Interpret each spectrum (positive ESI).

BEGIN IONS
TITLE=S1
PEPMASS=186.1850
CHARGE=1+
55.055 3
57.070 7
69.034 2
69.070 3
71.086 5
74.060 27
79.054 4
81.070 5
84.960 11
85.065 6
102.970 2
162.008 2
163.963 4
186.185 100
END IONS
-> Ion C11H24NO+, likely [M+H]+ of C11H23NO; structure open. Estimated probability 0.94. Eluted at 5.7 min.
Peak formulas, by exact mass: 55.055 C4H7+ loss of C7H17NO; 57.070 C4H9+ loss of C7H15NO; 69.034 C4H5O+ loss of C7H19N; 69.070 C5H9+ loss of C6H15NO; 71.086 C5H11+ loss of C6H13NO; 74.060 C3H8NO+ loss of C8H16; 79.054 C6H7+ loss of C5H17NO; 81.070 C6H9+ loss of C5H15NO; 85.065 C5H9O+ loss of C6H15N; 186.185 C11H24NO+ (precursor)

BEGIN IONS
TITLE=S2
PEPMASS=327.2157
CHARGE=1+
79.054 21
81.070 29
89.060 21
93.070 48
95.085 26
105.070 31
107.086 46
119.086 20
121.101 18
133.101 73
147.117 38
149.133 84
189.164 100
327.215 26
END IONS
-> Ion C18H31O5+, likely [M+H]+ of C18H30O5; structure open. Estimated probability 0.97. Eluted at 5.7 min.
Peak formulas, by exact mass: 79.054 C6H7+; 81.070 C6H9+; 93.070 C7H9+; 95.085 C7H11+; 105.070 C8H9+; 107.086 C8H11+; 119.086 C9H11+; 121.101 C9H13+; 147.117 C11H15+ loss of C7H16O5; 149.133 C11H17+ loss of C7H14O5; 189.164 C14H21+ loss of C4H10O5; 327.215 C18H31O5+ (precursor)

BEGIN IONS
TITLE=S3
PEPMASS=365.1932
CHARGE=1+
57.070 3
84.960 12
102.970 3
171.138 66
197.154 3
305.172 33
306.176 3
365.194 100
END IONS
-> Ion C18H30NaO6+, likely [M+Na]+ of C18H30O6; structure open. Estimated probability 0.92. Eluted at 5.8 min.
Peak formulas, by exact mass: 57.070 C4H9+; 171.138 C10H19O2+ loss of C8H11NaO4; 197.154 C12H21O2+ loss of C6H9NaO4; 305.172 C16H26NaO4+ loss of C2H4O2; 365.194 C18H30NaO6+ (precursor)
Ranked candidates for C18H30O6 [M+Na]+: 0.16 (5,9-diacetyloxycyclododecyl) acetate, CC(=O)OC1CCCC(OC(C)=O)CCCC(OC(C)=O)CCC1; 0.84 none of these

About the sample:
Species: Homo sapiens
MS platform: Q Exactive
Study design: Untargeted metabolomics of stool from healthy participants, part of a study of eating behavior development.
Clinical group: healthy
Material: stool
Method: C18 RP-UHPLC, Q Exactive, positive mode
Extract: ethanol-water (9:1)
Title: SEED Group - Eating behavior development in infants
